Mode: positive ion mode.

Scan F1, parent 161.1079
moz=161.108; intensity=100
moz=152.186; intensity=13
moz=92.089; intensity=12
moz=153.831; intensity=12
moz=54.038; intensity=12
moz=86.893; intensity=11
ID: Not annotated. CE 20.

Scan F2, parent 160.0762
moz=160.076; intensity=100; ann=precursor
moz=132.081; intensity=43; ann=C9H10N+ loss of CO
moz=60.045; intensity=12; ann=C2H6NO+ loss of C8H4
moz=117.057; intensity=10; ann=C8H7N+•
moz=130.066; intensity=9; ann=C9H8N+ loss of CH2O
moz=56.964; intensity=8
moz=58.076; intensity=8
ID: Likely formula C10H9NO ([M+H]+, ion C10H10NO+). CE 50.

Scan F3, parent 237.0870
moz=166.087; intensity=100; ann=C9H12NO2+ loss of C2HNO2
moz=120.081; intensity=90; ann=C8H10N+ loss of C3H3NO4
moz=194.137; intensity=67
moz=182.137; intensity=33
moz=193.134; intensity=15
moz=181.134; intensity=13
moz=86.097; intensity=4
moz=191.118; intensity=3
moz=56.050; intensity=3
moz=149.060; intensity=3
moz=72.081; intensity=2
moz=70.065; intensity=2
moz=219.113; intensity=2
moz=131.049; intensity=2
moz=110.071; intensity=2
moz=173.129; intensity=2
moz=208.153; intensity=2
moz=129.102; intensity=2
moz=146.060; intensity=1
moz=84.081; intensity=1
moz=175.119; intensity=1
moz=180.122; intensity=1
ID: Likely formula C11H12N2O4 ([M+H]+, ion C11H13N2O4+). Class: Carboxylic acids and derivatives. CE 30.
Chance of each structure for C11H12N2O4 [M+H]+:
NC(=O)C(=O)NC(Cc1ccccc1)C(=O)O (in silico), p=0.18
something else, p=0.82

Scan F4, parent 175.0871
moz=175.087; intensity=100; ann=precursor
moz=158.060; intensity=22; ann=C10H8NO+ loss of NH3
moz=130.065; intensity=21; ann=C9H8N+ loss of CH3NO
moz=72.081; intensity=20
moz=148.051; intensity=17
moz=91.055; intensity=14; ann=C7H7+ loss of C3H4N2O
moz=157.077; intensity=14; ann=C10H9N2+ loss of H2O
moz=132.045; intensity=11; ann=C8H6NO+ loss of C2H5N
moz=129.103; intensity=9
moz=70.065; intensity=9; ann=C4H8N+ loss of C6H3NO
moz=120.082; intensity=8; ann=C8H10N+ loss of C2HNO
moz=149.873; intensity=8
moz=53.005; intensity=7
ID: Best ion formula, uncertain: C10H11N2O+. CE 30.
Chance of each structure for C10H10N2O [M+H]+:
indole-3-acetamide, NC(=O)Cc1c[nH]c2ccccc12, p=0.28
something else, p=0.72

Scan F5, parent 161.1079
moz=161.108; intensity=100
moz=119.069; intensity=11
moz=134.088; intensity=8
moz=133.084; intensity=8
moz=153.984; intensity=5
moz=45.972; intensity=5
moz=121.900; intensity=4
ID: Not annotated. CE 20.

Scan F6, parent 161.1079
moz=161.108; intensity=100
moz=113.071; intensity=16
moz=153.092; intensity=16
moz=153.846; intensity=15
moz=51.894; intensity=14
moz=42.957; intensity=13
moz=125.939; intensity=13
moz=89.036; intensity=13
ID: No annotation. CE 20.

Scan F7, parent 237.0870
moz=166.087; intensity=100; ann=C9H12NO2+ loss of C2HNO2
moz=120.081; intensity=86; ann=C8H10N+ loss of C3H3NO4
moz=191.118; intensity=3
moz=149.060; intensity=3
moz=131.049; intensity=2
moz=219.113; intensity=2
moz=110.071; intensity=1
ID: Likely formula C11H12N2O4 ([M+H]+, ion C11H13N2O4+). Class: Carboxylic acids and derivatives. CE 30.
Chance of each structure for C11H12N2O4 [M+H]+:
O=CNC(=O)NC(Cc1ccccc1)C(=O)O (in silico), p=0.08
NC(=O)C(=O)NC(Cc1ccccc1)C(=O)O (in silico), p=0.06
something else, p=0.86

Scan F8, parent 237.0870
moz=166.087; intensity=100; ann=C9H12NO2+ loss of C2HNO2
moz=120.081; intensity=85; ann=C8H10N+ loss of C3H3NO4
moz=191.118; intensity=3
moz=219.113; intensity=3
moz=149.060; intensity=2
moz=131.049; intensity=2
ID: Likely formula C11H12N2O4 ([M+H]+, ion C11H13N2O4+). Class: Carboxylic acids and derivatives. CE 30.
Chance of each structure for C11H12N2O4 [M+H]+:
O=CNC(=O)NC(Cc1ccccc1)C(=O)O (in silico), p=0.08
NC(=O)C(=O)NC(Cc1ccccc1)C(=O)O (in silico), p=0.06
something else, p=0.86

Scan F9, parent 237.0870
moz=166.087; intensity=100; ann=C9H12NO2+ loss of C2HNO2
moz=120.081; intensity=85; ann=C8H10N+ loss of C3H3NO4
moz=194.138; intensity=4
moz=191.118; intensity=3
moz=149.060; intensity=3
moz=131.049; intensity=2
moz=182.138; intensity=2
moz=219.113; intensity=2
moz=110.072; intensity=1
ID: Likely formula C11H12N2O4 ([M+H]+, ion C11H13N2O4+). Class: Carboxylic acids and derivatives. CE 30.
Chance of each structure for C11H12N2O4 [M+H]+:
O=CNC(=O)NC(Cc1ccccc1)C(=O)O (in silico), p=0.08
NC(=O)C(=O)NC(Cc1ccccc1)C(=O)O (in silico), p=0.06
something else, p=0.86

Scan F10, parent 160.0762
moz=160.076; intensity=100; ann=precursor
moz=132.081; intensity=21; ann=C9H10N+ loss of CO
moz=130.065; intensity=10; ann=C9H8N+ loss of CH2O
moz=118.065; intensity=6; ann=C8H8N+ loss of C2H2O
moz=131.069; intensity=4
moz=142.065; intensity=4; ann=C10H8N+ loss of H2O
moz=114.091; intensity=3
moz=150.052; intensity=3
moz=70.080; intensity=3
moz=40.944; intensity=3
ID: Likely formula C10H9NO ([M+H]+, ion C10H10NO+). Class: Indoles and derivatives. CE 50.
Chance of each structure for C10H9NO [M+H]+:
Indole-3-acetaldehyde, O=CCc1c[nH]c2ccccc12, p=0.34
something else, p=0.66

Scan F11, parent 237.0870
moz=166.086; intensity=100; ann=C9H12NO2+ loss of C2HNO2
moz=120.081; intensity=86; ann=C8H10N+ loss of C3H3NO4
moz=194.137; intensity=24
moz=182.137; intensity=12
moz=193.134; intensity=5
moz=181.134; intensity=4
moz=191.118; intensity=4
moz=149.060; intensity=3
moz=131.049; intensity=2
moz=86.097; intensity=2
moz=110.072; intensity=1
moz=72.081; intensity=1
moz=219.112; intensity=1
moz=208.153; intensity=1
moz=70.065; intensity=1
ID: Likely formula C11H12N2O4 ([M+H]+, ion C11H13N2O4+). Class: Carboxylic acids and derivatives. CE 30.
Chance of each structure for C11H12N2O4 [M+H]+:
NC(=O)C(=O)NC(Cc1ccccc1)C(=O)O (in silico), p=0.18
something else, p=0.82

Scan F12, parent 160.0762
moz=160.076; intensity=100; ann=precursor
moz=132.081; intensity=18; ann=C9H10N+ loss of CO
moz=118.066; intensity=8; ann=C8H8N+ loss of C2H2O
moz=130.065; intensity=7; ann=C9H8N+ loss of CH2O
moz=114.128; intensity=6
moz=158.094; intensity=6
moz=55.947; intensity=6
moz=127.841; intensity=5
moz=50.960; intensity=5
ID: Likely formula C10H9NO ([M+H]+, ion C10H10NO+). CE 50.
Chance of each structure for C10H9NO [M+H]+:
Indole-3-acetaldehyde, O=CCc1c[nH]c2ccccc12, p=0.19
1-methyl-3-methylideneindol-2-one, C=C1C(=O)N(C)c2ccccc21, p=0.04
something else, p=0.77

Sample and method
Species: Bacteroides uniformis
Acquired on: Thermo Orbitrap Exploris 480
Preparation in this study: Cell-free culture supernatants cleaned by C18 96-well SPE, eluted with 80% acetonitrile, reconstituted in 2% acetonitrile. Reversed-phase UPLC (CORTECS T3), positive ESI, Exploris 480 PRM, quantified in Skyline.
Material: culture supernatant
Strain: strain B2
Medium: tryptic soy broth
Run details: chromatography: Reversed phase; CORTECS UPLC T3 (50 x 2.1mm, 1.6um); sample source: Human gut bacteria
Data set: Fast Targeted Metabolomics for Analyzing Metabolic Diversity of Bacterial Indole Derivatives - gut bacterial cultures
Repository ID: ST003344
